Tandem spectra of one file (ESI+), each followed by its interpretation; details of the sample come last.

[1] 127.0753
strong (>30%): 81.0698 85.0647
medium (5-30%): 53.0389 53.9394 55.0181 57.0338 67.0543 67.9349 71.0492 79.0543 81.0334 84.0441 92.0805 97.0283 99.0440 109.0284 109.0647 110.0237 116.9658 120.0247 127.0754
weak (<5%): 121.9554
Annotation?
Ion formula C7H11O2+; adduct and structure open. Retention 499 s.
Peak assignments: m/z 53.0389 C4H5+ (C3H6O2 lost) | m/z 55.0181 C3H3O+ (C4H8O lost) | m/z 57.0338 C3H5O+ (C4H6O lost) | m/z 67.0543 C5H7+ (C2H4O2 lost) | m/z 71.0492 C4H7O+ (C3H4O lost) | m/z 79.0543 C6H7+ (CH4O2 lost) | m/z 81.0334 C5H5O+ (C2H6O lost) | m/z 81.0698 C6H9+ (CH2O2 lost) | m/z 85.0647 C5H9O+ (C2H2O lost) | m/z 97.0283 C5H5O2+ (C2H6 lost) | m/z 99.0440 C5H7O2+ (C2H4 lost) | m/z 109.0647 C7H9O+ (H2O lost) | m/z 127.0754 C7H11O2+ (precursor)

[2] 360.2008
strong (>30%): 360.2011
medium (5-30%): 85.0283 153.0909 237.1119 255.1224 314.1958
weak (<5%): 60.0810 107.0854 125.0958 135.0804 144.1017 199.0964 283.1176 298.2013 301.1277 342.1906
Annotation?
Ion C17H30NO7+, likely [M+H]+ of C17H29NO7; structure open. Retention 500 s.
Peak assignments: m/z 60.0810 C3H10N+ | m/z 85.0283 C4H5O2+ | m/z 107.0854 C8H11+ | m/z 125.0958 C8H13O+ | m/z 144.1017 C7H14NO2+ | m/z 153.0909 C9H13O2+ | m/z 199.0964 C10H15O4+ (C7H15NO3 lost) | m/z 255.1224 C13H19O5+ (C4H11NO2 lost) | m/z 283.1176 C14H19O6+ (C3H11NO lost) | m/z 298.2013 C16H28NO4+ (CH2O3 lost) | m/z 301.1277 C14H21O7+ (C3H9N lost) | m/z 314.1958 C16H28NO5+ (CH2O2 lost) | m/z 342.1906 C17H28NO6+ (H2O lost) | m/z 360.2011 C17H30NO7+ (precursor)

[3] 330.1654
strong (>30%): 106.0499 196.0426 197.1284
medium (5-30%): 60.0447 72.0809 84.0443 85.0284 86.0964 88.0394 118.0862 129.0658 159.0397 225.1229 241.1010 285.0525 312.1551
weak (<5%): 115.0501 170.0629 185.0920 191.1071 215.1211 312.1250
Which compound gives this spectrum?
Ion formula C14H24N3O6+; adduct and structure open. Likely class: Carboxylic acids and derivatives. Retention 500 s.
Peak assignments: m/z 60.0447 C2H6NO+ | m/z 72.0809 C4H10N+ | m/z 84.0443 C4H6NO+ | m/z 85.0284 C4H5O2+ | m/z 86.0964 C5H12N+ | m/z 88.0394 C3H6NO2+ | m/z 106.0499 C3H8NO3+ | m/z 115.0501 C4H7N2O2+ | m/z 118.0862 C5H12NO2+ | m/z 129.0658 C5H9N2O2+ | m/z 159.0397 C5H7N2O4+ (C9H17NO2 lost) | m/z 197.1284 C10H17N2O2+ (C4H7NO4 lost) | m/z 225.1229 C11H17N2O3+ (C3H7NO3 lost) | m/z 312.1551 C14H22N3O5+ (H2O lost)
Candidates, with the chance of each: Glu-Leu-Ser, CC(C)CC(NC(=O)C(N)CCC(=O)O)C(=O)NC(CO)C(=O)O as [M+H-H2O]+, p=0.12 | CC(C)CC(NC(=O)C1CCC(=O)N1)C(=O)NC(CO)C(=O)O as [M+H]+ (in silico), p=0.07 | Glu-Ile-Ser, CCC(C)C(NC(=O)C(N)CCC(=O)O)C(=O)NC(CO)C(=O)O as [M+H-H2O]+, p=0.04 | none of these, p=0.77

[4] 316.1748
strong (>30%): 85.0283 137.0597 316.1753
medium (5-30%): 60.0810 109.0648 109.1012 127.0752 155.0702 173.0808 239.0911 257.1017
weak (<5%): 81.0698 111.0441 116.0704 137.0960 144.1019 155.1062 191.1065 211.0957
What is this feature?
[M+H]+ of CAR 8:2;O2, C15H25NO6 (rule-based lipid annotation). Retention 500 s.
Peak assignments: m/z 60.0810 C3H10N+ | m/z 81.0698 C6H9+ | m/z 85.0283 C4H5O2+ | m/z 109.0648 C7H9O+ | m/z 109.1012 C8H13+ | m/z 127.0752 C7H11O2+ (C8H15NO4 lost) | m/z 137.0597 C8H9O2+ (C7H17NO4 lost) | m/z 144.1019 C7H14NO2+ (C8H12O4 lost) | m/z 155.0702 C8H11O3+ (C7H15NO3 lost) | m/z 173.0808 C8H13O4+ (C7H13NO2 lost) | m/z 211.0957 C11H15O4+ (C4H11NO2 lost) | m/z 239.0911 C12H15O5+ (C3H11NO lost) | m/z 257.1017 C12H17O6+ (C3H9N lost) | m/z 316.1753 C15H26NO6+ (precursor)

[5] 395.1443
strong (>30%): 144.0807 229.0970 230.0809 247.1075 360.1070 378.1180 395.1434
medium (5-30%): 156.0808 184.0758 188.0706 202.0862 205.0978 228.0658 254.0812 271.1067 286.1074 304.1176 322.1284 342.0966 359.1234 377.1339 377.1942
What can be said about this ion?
Ion formula C18H23N2O8+; adduct and structure open. Retention 500 s.
Peak assignments: m/z 144.0807 C10H10N+ | m/z 156.0808 C11H10N+ | m/z 184.0758 C12H10NO+ | m/z 188.0706 C11H10NO2+ | m/z 202.0862 C12H12NO2+ (C6H11NO6 lost) | m/z 205.0978 C11H13N2O2+ (C7H10O6 lost) | m/z 228.0658 C13H10NO3+ (C5H13NO5 lost) | m/z 229.0970 C13H13N2O2+ (C5H10O6 lost) | m/z 230.0809 C13H12NO3+ (C5H11NO5 lost) | m/z 247.1075 C13H15N2O3+ (C5H8O5 lost) | m/z 254.0812 C15H12NO3+ (C3H11NO5 lost) | m/z 271.1067 C15H15N2O3+ (C3H8O5 lost) | m/z 286.1074 C16H16NO4+ (C2H7NO4 lost) | m/z 304.1176 C16H18NO5+ (C2H5NO3 lost) | m/z 322.1284 C16H20NO6+ (C2H3NO2 lost) | m/z 342.0966 C18H16NO6+ (2 H2O + NH3 lost) | m/z 359.1234 C18H19N2O6+ (2 H2O lost) | m/z 360.1070 C18H18NO7+ (H2O + NH3 lost) | m/z 377.1339 C18H21N2O7+ (H2O lost) | m/z 378.1180 C18H20NO8+ (NH3 lost) | m/z 395.1434 C18H23N2O8+ (precursor)

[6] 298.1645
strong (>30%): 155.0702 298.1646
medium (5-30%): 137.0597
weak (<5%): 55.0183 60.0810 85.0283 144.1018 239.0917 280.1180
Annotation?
Ion formula C15H24NO5+; adduct and structure open. Retention 501 s.
Peak assignments: m/z 60.0810 C3H10N+ | m/z 85.0283 C4H5O2+ | m/z 137.0597 C8H9O2+ (C7H15NO3 lost) | m/z 144.1018 C7H14NO2+ (C8H10O3 lost) | m/z 155.0702 C8H11O3+ (C7H13NO2 lost) | m/z 239.0917 C12H15O5+ (C3H9N lost) | m/z 298.1646 C15H24NO5+ (precursor)

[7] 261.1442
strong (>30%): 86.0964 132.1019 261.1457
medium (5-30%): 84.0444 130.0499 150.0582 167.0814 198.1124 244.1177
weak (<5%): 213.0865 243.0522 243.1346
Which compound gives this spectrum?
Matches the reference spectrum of gamma-Glutamylleucine. Formula C11H20N2O5, ion [M+H]+, structure C(CC(N)C(=O)O)C(=O)NC(CC(C)C)C(=O)O. Isomers are not excluded. Compound class: Carboxylic acids and derivatives. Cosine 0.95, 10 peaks. Retention 502 s.
Peak assignments: m/z 84.0444 C4H6NO+ (C7H15NO4 lost) | m/z 86.0964 C5H12N+ (C6H9NO5 lost) | m/z 130.0499 C5H8NO3+ (C6H13NO2 lost) | m/z 132.1019 C6H14NO2+ (C5H7NO3 lost) | m/z 198.1124 C10H16NO3+ (CH5NO2 lost) | m/z 243.1346 C11H19N2O4+ (H2O lost) | m/z 244.1177 C11H18NO5+ (NH3 lost) | m/z 261.1457 C11H21N2O5+ (precursor)

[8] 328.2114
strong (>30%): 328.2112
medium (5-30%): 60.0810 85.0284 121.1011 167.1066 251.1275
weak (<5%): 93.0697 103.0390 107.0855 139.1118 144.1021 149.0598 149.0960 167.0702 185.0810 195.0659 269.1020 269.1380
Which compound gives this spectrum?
Level 3: CAR 10:2;O | C17H29NO5 | [M+H]+. Retention 503 s.
Peak assignments: m/z 60.0810 C3H10N+ | m/z 85.0284 C4H5O2+ | m/z 103.0390 C4H7O3+ | m/z 121.1011 C9H13+ | m/z 139.1118 C9H15O+ (C8H15NO4 lost) | m/z 144.1021 C7H14NO2+ (C10H16O3 lost) | m/z 149.0960 C10H13O+ (C7H17NO4 lost) | m/z 167.0702 C9H11O3+ (C8H19NO2 lost) | m/z 167.1066 C10H15O2+ (C7H15NO3 lost) | m/z 185.0810 C9H13O4+ (C8H17NO lost) | m/z 251.1275 C14H19O4+ (C3H11NO lost) | m/z 269.1380 C14H21O5+ (C3H9N lost) | m/z 328.2112 C17H30NO5+ (precursor)

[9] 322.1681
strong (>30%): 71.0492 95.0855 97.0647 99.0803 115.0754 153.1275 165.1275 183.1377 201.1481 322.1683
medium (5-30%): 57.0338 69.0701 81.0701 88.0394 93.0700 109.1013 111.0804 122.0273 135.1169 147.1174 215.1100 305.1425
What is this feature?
Ion C14H28NO5S+, likely [M+H]+ of C14H27NO5S; structure open. Likely class: Carboxylic acids and derivatives. Retention 503 s.
Peak assignments: m/z 57.0338 C3H5O+ | m/z 69.0701 C5H9+ | m/z 71.0492 C4H7O+ | m/z 81.0701 C6H9+ | m/z 88.0394 C3H6NO2+ | m/z 93.0700 C7H9+ | m/z 95.0855 C7H11+ | m/z 97.0647 C6H9O+ | m/z 99.0803 C6H11O+ | m/z 109.1013 C8H13+ | m/z 111.0804 C7H11O+ | m/z 115.0754 C6H11O2+ | m/z 122.0273 C3H8NO2S+ | m/z 135.1169 C10H15+ (C4H13NO5S lost) | m/z 147.1174 C11H15+ (C3H13NO5S lost) | m/z 153.1275 C10H17O+ (C4H11NO4S lost) | m/z 165.1275 C11H17O+ (C3H11NO4S lost) | m/z 183.1377 C11H19O2+ (C3H9NO3S lost) | m/z 201.1481 C11H21O3+ (C3H7NO2S lost) | m/z 215.1100 C11H19O2S+ (C3H9NO3 lost) | m/z 305.1425 C14H25O5S+ (NH3 lost) | m/z 322.1683 C14H28NO5S+ (precursor)

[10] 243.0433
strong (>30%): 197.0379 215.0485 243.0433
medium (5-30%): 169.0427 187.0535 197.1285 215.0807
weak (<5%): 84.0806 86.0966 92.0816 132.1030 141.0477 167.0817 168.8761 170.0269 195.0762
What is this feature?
Ion C9H11N2O4S+, likely [M+H]+ of C9H10N2O4S; structure open. Retention 503 s.
Peak assignments: m/z 167.0817 C8H11N2O2+ (CO2S lost) | m/z 169.0427 C7H9N2OS+ (C2H2O3 lost) | m/z 187.0535 C7H11N2O2S+ (C2O2 lost) | m/z 195.0762 C9H11N2O3+ (OS lost) | m/z 197.0379 C8H9N2O2S+ (CH2O2 lost) | m/z 215.0485 C8H11N2O3S+ (CO lost) | m/z 243.0433 C9H11N2O4S+ (precursor)

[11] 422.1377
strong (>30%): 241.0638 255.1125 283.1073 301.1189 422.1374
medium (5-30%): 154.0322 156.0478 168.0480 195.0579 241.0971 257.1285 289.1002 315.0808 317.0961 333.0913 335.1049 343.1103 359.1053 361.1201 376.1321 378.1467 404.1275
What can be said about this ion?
Ion C19H24N3O6S+, likely [M+H]+ of C19H23N3O6S; structure open. Likely class: Carboxylic acids and derivatives. Retention 503 s.
Peak assignments: m/z 154.0322 C7H8NOS+ | m/z 156.0478 C7H10NOS+ | m/z 168.0480 C8H10NOS+ | m/z 195.0579 C9H11N2OS+ | m/z 241.0971 C14H13N2O2+ (C5H11NO4S lost) | m/z 255.1125 C15H15N2O2+ (C4H9NO4S lost) | m/z 257.1285 C15H17N2O2+ (C4H7NO4S lost) | m/z 283.1073 C16H15N2O3+ (C3H9NO3S lost) | m/z 289.1002 C15H17N2O2S+ (C4H7NO4 lost) | m/z 301.1189 C16H17N2O4+ (C3H7NO2S lost) | m/z 315.0808 C16H15N2O3S+ (C3H9NO3 lost) | m/z 317.0961 C16H17N2O3S+ (C3H7NO3 lost) | m/z 333.0913 C16H17N2O4S+ (C3H7NO2 lost) | m/z 335.1049 C16H19N2O4S+ (C3H5NO2 lost) | m/z 343.1103 C18H19N2O3S+ (CH5NO3 lost) | m/z 359.1053 C18H19N2O4S+ (CH5NO2 lost) | m/z 361.1201 C18H21N2O4S+ (CH3NO2 lost) | m/z 376.1321 C18H22N3O4S+ (CH2O2 lost) | m/z 378.1467 C18H24N3O4S+ (CO2 lost) | m/z 404.1275 C19H22N3O5S+ (H2O lost) | m/z 422.1374 C19H24N3O6S+ (precursor)

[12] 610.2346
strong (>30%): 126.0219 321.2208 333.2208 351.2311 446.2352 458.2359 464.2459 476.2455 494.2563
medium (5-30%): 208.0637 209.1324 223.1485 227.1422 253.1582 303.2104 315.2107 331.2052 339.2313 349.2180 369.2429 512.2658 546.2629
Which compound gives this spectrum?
Ion C26H44NO11S2+, likely [M+H]+ of C26H43NO11S2; structure open. Likely class: Steroids and steroid derivatives. Retention 504 s.
Peak assignments: m/z 126.0219 C2H8NO3S+ | m/z 208.0637 C7H14NO4S+ | m/z 209.1324 C16H17+ | m/z 223.1485 C17H19+ | m/z 227.1422 C16H19O+ | m/z 253.1582 C18H21O+ | m/z 303.2104 C23H27+ | m/z 315.2107 C24H27+ | m/z 321.2208 C23H29O+ | m/z 331.2052 C24H27O+ | m/z 333.2208 C24H29O+ | m/z 339.2313 C23H31O2+ | m/z 351.2311 C24H31O2+ | m/z 369.2429 C24H33O3+ | m/z 446.2352 C25H36NO4S+ (CH8O7S lost) | m/z 464.2459 C25H38NO5S+ (CH6O6S lost) | m/z 476.2455 C23H40O8S+• | m/z 512.2658 C26H42NO7S+ (H2O4S lost)

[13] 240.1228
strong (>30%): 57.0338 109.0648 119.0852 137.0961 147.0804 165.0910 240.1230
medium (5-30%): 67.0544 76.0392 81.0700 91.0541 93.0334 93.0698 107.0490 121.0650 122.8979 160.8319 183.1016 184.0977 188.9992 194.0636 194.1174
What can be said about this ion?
Ion formula C12H18NO4+; adduct and structure open. Likely class: Carboxylic acids and derivatives. Retention 504 s.
Peak assignments: m/z 57.0338 C3H5O+ (C9H13NO3 lost) | m/z 67.0544 C5H7+ (C7H11NO4 lost) | m/z 76.0392 C2H6NO2+ (C10H12O2 lost) | m/z 81.0700 C6H9+ (C6H9NO4 lost) | m/z 91.0541 C7H7+ (C5H11NO4 lost) | m/z 93.0334 C6H5O+ (C6H13NO3 lost) | m/z 93.0698 C7H9+ (C5H9NO4 lost) | m/z 107.0490 C7H7O+ (C5H11NO3 lost) | m/z 109.0648 C7H9O+ (C5H9NO3 lost) | m/z 119.0852 C9H11+ (C3H7NO4 lost) | m/z 121.0650 C8H9O+ (C4H9NO3 lost) | m/z 137.0961 C9H13O+ (C3H5NO3 lost) | m/z 147.0804 C10H11O+ (C2H7NO3 lost) | m/z 165.0910 C10H13O2+ (C2H5NO2 lost) | m/z 183.1016 C10H15O3+ (C2H3NO lost) | m/z 184.0977 C9H14NO3+ (C3H4O lost) | m/z 194.1174 C11H16NO2+ (CH2O2 lost) | m/z 240.1230 C12H18NO4+ (precursor)

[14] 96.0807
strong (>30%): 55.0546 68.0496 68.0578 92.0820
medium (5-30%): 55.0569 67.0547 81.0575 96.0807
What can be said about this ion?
Ion formula C6H10N+; adduct and structure open. Retention 504 s.
Peak assignments: m/z 55.0546 C4H7+ (C2H3N lost) | m/z 67.0547 C5H7+ (CH3N lost) | m/z 68.0496 C4H6N+ (C2H4 lost) | m/z 96.0807 C6H10N+ (precursor)

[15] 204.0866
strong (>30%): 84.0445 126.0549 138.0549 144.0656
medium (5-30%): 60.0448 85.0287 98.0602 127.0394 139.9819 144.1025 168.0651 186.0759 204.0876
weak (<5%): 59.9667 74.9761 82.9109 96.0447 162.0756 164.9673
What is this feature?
[M+H-H2O]+ of N-acetylglucosamine (C8H15NO6); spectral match. CC(=O)NC1C(O)OC(CO)C(O)C1O Ambiguous: N-Acetyl-D-Mannosamine (CC(=O)NC(C=O)C(O)C(O)C(O)CO) fits too. Class: Organic oxygen compounds > Organooxygen compounds. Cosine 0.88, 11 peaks. Retention 505 s.
Peak assignments: m/z 60.0448 C2H6NO+ (C6H8O4 lost) | m/z 84.0445 C4H6NO+ (C4H8O4 lost) | m/z 96.0447 C5H6NO+ (C3H8O4 lost) | m/z 98.0602 C5H8NO+ (C3H6O4 lost) | m/z 126.0549 C6H8NO2+ (C2H6O3 lost) | m/z 127.0394 C6H7O3+ (C2H7NO2 lost) | m/z 138.0549 C7H8NO2+ (CH6O3 lost) | m/z 144.0656 C6H10NO3+ (C2H4O2 lost) | m/z 162.0756 C6H12NO4+ (C2H2O lost) | m/z 168.0651 C8H10NO3+ (2 H2O lost) | m/z 186.0759 C8H12NO4+ (H2O lost) | m/z 204.0876 C8H14NO5+ (precursor)

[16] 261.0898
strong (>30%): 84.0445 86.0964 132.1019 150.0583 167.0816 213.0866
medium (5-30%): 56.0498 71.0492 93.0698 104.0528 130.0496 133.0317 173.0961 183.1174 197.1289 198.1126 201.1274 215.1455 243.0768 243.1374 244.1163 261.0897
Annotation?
C10H16N2O4S, [M+H]+: PyroGlu-Met or an isomer (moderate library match). C(CCSC)(NC(=O)C1CCC(=O)N1)C(=O)O. Compound class: Organic acids and derivatives / Carboxylic acids and derivatives. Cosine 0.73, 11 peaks. Retention 506 s.
Peak assignments: m/z 84.0445 C4H6NO+ (C6H11NO3S lost) | m/z 86.0964 C5H12N+ (C5H5NO4S lost) | m/z 104.0528 C4H10NS+ (C6H7NO4 lost) | m/z 130.0496 C5H8NO3+ (C5H9NOS lost) | m/z 132.1019 C6H14NO2+ (C4H3NO2S lost) | m/z 133.0317 C5H9O2S+ (C5H8N2O2 lost) | m/z 150.0583 C5H12NO2S+ (C5H5NO2 lost) | m/z 167.0816 C8H11N2O2+ (C2H6O2S lost) | m/z 198.1126 C10H16NO3+ (HNOS lost) | m/z 213.0866 C9H13N2O4+ (CH4S lost) | m/z 261.0897 C10H17N2O4S+ (precursor)

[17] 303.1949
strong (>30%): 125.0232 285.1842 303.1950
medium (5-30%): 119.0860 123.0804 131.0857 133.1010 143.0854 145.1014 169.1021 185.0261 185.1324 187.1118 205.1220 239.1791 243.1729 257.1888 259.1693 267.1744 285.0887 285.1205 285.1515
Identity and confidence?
Ion formula C19H27O3+; adduct and structure open. Retention 506 s.
Peak assignments: m/z 119.0860 C9H11+ (C10H16O3 lost) | m/z 123.0804 C8H11O+ (C11H16O2 lost) | m/z 125.0232 C6H5O3+ (C13H22 lost) | m/z 131.0857 C10H11+ (C9H16O3 lost) | m/z 133.1010 C10H13+ (C9H14O3 lost) | m/z 143.0854 C11H11+ (C8H16O3 lost) | m/z 145.1014 C11H13+ (C8H14O3 lost) | m/z 169.1021 C13H13+ (C6H14O3 lost) | m/z 185.1324 C14H17+ (C5H10O3 lost) | m/z 187.1118 C13H15O+ (C6H12O2 lost) | m/z 205.1220 C13H17O2+ (C6H10O lost) | m/z 239.1791 C18H23+ (CH2O2 + H2O lost) | m/z 257.1888 C18H25O+ (CH2O2 lost) | m/z 259.1693 C17H23O2+ (C2H4O lost) | m/z 267.1744 C19H23O+ (2 H2O lost) | m/z 285.1842 C19H25O2+ (H2O lost) | m/z 303.1950 C19H27O3+ (precursor)

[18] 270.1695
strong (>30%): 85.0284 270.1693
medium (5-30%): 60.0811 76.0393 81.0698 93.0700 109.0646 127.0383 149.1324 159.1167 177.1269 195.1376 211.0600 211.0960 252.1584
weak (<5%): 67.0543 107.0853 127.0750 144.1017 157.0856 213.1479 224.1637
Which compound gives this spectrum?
Fragments are those of a acylcarnitine. Mass fits CAR 7:2, C14H23NO4, as [M+H]+. Retention 507 s.
Peak assignments: m/z 60.0811 C3H10N+ | m/z 76.0393 C2H6NO2+ (C12H18O2 lost) | m/z 81.0698 C6H9+ (C8H15NO4 lost) | m/z 85.0284 C4H5O2+ (C10H19NO2 lost) | m/z 93.0700 C7H9+ (C7H15NO4 lost) | m/z 109.0646 C7H9O+ (C7H15NO3 lost) | m/z 127.0383 C6H7O3+ (C8H17NO lost) | m/z 127.0750 C7H11O2+ (C7H13NO2 lost) | m/z 149.1324 C11H17+ (C3H7NO4 lost) | m/z 159.1167 C12H15+ (C2H9NO4 lost) | m/z 177.1269 C12H17O+ (C2H7NO3 lost) | m/z 195.1376 C12H19O2+ (C2H5NO2 lost) | m/z 211.0960 C11H15O4+ (C3H9N lost) | m/z 252.1584 C14H22NO3+ (H2O lost) | m/z 270.1693 C14H24NO4+ (precursor)

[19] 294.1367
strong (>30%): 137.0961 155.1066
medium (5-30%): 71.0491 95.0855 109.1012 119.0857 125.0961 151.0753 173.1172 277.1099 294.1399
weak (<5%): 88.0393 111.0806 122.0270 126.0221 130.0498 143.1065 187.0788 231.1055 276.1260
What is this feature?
Ion formula C12H24NO5S+; adduct and structure open. Retention 508 s.
Peak assignments: m/z 71.0491 C4H7O+ | m/z 95.0855 C7H11+ (C5H13NO5S lost) | m/z 109.1012 C8H13+ (C4H11NO5S lost) | m/z 119.0857 C9H11+ (C3H13NO5S lost) | m/z 125.0961 C8H13O+ (C4H11NO4S lost) | m/z 137.0961 C9H13O+ (C3H11NO4S lost) | m/z 151.0753 C9H11O2+ (C3H13NO3S lost) | m/z 155.1066 C9H15O2+ (C3H9NO3S lost) | m/z 173.1172 C9H17O3+ (C3H7NO2S lost) | m/z 277.1099 C12H21O5S+ (NH3 lost) | m/z 294.1399 C12H24NO5S+ (precursor)

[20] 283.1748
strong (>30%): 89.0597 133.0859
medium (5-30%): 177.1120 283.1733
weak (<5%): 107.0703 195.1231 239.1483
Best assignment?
C12H26O7, seen as [M+H]+. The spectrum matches Hexaethylene glycol, OCCOCCOCCOCCOCCOCCO (MSI level 2). Compound class: Organic oxygen compounds > Organooxygen compounds. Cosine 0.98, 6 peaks. Retention 509 s.
Peak assignments: m/z 89.0597 C4H9O2+ (piece *CCOCCO) | m/z 133.0859 C6H13O3+ (piece *CCOCCOCCO) | m/z 177.1120 C8H17O4+ (piece *CCOCCOCCOCCO) | m/z 195.1231 C8H19O5+ (piece *OCCOCCOCCOCCO) | m/z 239.1483 C10H23O6+ (C2H4O lost) | m/z 283.1733 C12H27O7+ (precursor)

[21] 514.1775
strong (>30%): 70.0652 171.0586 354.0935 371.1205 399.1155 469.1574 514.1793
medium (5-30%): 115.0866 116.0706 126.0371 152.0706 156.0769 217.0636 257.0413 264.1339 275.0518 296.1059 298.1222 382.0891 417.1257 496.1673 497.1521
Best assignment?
Ion C21H32N5O6S2+, likely [M+H]+ of C21H31N5O6S2; structure open. Likely class: Polypeptides. Retention 509 s.
Peak assignments: m/z 70.0652 C4H8N+ | m/z 115.0866 C5H11N2O+ | m/z 116.0706 C5H10NO2+ | m/z 126.0371 C6H8NS+ | m/z 152.0706 C8H10NO2+ | m/z 156.0769 C6H10N3O2+ | m/z 171.0586 C7H11N2OS+ | m/z 217.0636 C8H13N2O3S+ | m/z 264.1339 C13H18N3O3+ | m/z 296.1059 C13H18N3O3S+ | m/z 298.1222 C13H20N3O3S+ | m/z 354.0935 C15H20N3O3S2+ (C6H12N2O3 lost) | m/z 371.1205 C15H23N4O3S2+ (C6H9NO3 lost) | m/z 382.0891 C16H20N3O4S2+ (C5H12N2O2 lost) | m/z 399.1155 C16H23N4O4S2+ (C5H9NO2 lost) | m/z 417.1257 C16H25N4O5S2+ (C5H7NO lost) | m/z 469.1574 C20H29N4O5S2+ (CH3NO lost) | m/z 496.1673 C21H30N5O5S2+ (H2O lost) | m/z 497.1521 C21H29N4O6S2+ (NH3 lost) | m/z 514.1793 C21H32N5O6S2+ (precursor)
Candidates for C21H31N5O6S2 [M+H]+, with the chance of each: NC1CSSCC(C(=O)N2CCCC2C(=O)O)NC(=O)C2CCCN2C(=O)C2CCCN2C1=O (in silico), p=0.15 | none of these, p=0.85

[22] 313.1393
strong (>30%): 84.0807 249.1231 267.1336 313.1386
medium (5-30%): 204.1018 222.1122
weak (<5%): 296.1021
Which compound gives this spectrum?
Ion C14H21N2O6+, likely [M+H]+ of C14H20N2O6; structure open. Likely class: Carboxylic acids and derivatives. Retention 510 s.
Peak assignments: m/z 84.0807 C5H10N+ | m/z 204.1018 C12H14NO2+ (C2H7NO4 lost) | m/z 222.1122 C12H16NO3+ (C2H5NO3 lost) | m/z 249.1231 C13H17N2O3+ (CH2O2 + H2O lost) | m/z 267.1336 C13H19N2O4+ (CH2O2 lost) | m/z 313.1386 C14H21N2O6+ (precursor)

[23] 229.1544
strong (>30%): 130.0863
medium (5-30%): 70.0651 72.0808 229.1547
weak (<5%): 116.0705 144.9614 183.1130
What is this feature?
Ion C11H21N2O3+, likely [M+H]+ of C11H20N2O3; structure open. Likely class: Carboxylic acids and derivatives. Retention 510 s.
Peak assignments: m/z 70.0651 C4H8N+ (C7H13NO3 lost) | m/z 72.0808 C4H10N+ (C7H11NO3 lost) | m/z 130.0863 C6H12NO2+ (C5H9NO lost) | m/z 229.1547 C11H21N2O3+ (precursor)

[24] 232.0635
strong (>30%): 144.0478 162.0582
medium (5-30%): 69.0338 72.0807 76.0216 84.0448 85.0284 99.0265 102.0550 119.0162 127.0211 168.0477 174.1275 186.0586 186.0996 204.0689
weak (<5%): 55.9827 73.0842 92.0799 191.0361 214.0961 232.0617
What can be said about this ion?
Ion formula C9H14NO4S+; adduct and structure open. Likely class: Carboxylic acids and derivatives. Retention 510 s.
Peak assignments: m/z 69.0338 C4H5O+ (C5H9NO3S lost) | m/z 72.0807 C4H10N+ (C5H4O4S lost) | m/z 76.0216 C2H6NS+ (C7H8O4 lost) | m/z 84.0448 C4H6NO+ (C5H8O3S lost) | m/z 85.0284 C4H5O2+ (C5H9NO2S lost) | m/z 99.0265 C5H7S+ (C4H7NO4 lost) | m/z 102.0550 C4H8NO2+ (C5H6O2S lost) | m/z 119.0162 C4H7O2S+ (C5H7NO2 lost) | m/z 127.0211 C6H7OS+ (C3H7NO3 lost) | m/z 144.0478 C6H10NOS+ (C3H4O3 lost) | m/z 162.0582 C6H12NO2S+ (C3H2O2 lost) | m/z 168.0477 C8H10NOS+ (CH2O2 + H2O lost) | m/z 186.0586 C8H12NO2S+ (CH2O2 lost) | m/z 204.0689 C8H14NO3S+ (CO lost) | m/z 232.0617 C9H14NO4S+ (precursor)
Candidates for C9H15NO5S [M+H-H2O]+, with the chance of each: CC(=O)NC(CSCC(C)C(=O)O)C(=O)O, p=0.18 | 3-[(2R)-2-acetamido-2-carboxyethyl]sulfanylbutanoic acid, CC(=O)NC(CSC(C)CC(=O)O)C(=O)O, p=0.03 | CC(=O)NC(CSCCCC(=O)O)C(=O)O (in silico), p=0.03 | none of these, p=0.76

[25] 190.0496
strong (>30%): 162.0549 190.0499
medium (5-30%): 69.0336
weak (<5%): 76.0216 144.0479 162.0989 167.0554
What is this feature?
Ion C10H8NO3+, likely [M+H]+ of C10H7NO3; structure open. Retention 511 s.
Peak assignments: m/z 69.0336 C4H5O+ (C6H3NO2 lost) | m/z 162.0549 C9H8NO2+ (CO lost) | m/z 190.0499 C10H8NO3+ (precursor)
Candidates for C10H7NO3 [M+H]+, with the chance of each: Kynurenic acid, O=C(O)c1cc(=O)c2ccccc2[nH]1, p=0.33 | 8-hydroxy-2-quinolinecarboxylic acid, O=C(O)c1ccc2cccc(O)c2n1, p=0.05 | none of these, p=0.62

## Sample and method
Source: Homo sapiens
Sample metadata: method: LC-MS/MS positive, data-dependent MS2 setting IE0; material: meconium
Data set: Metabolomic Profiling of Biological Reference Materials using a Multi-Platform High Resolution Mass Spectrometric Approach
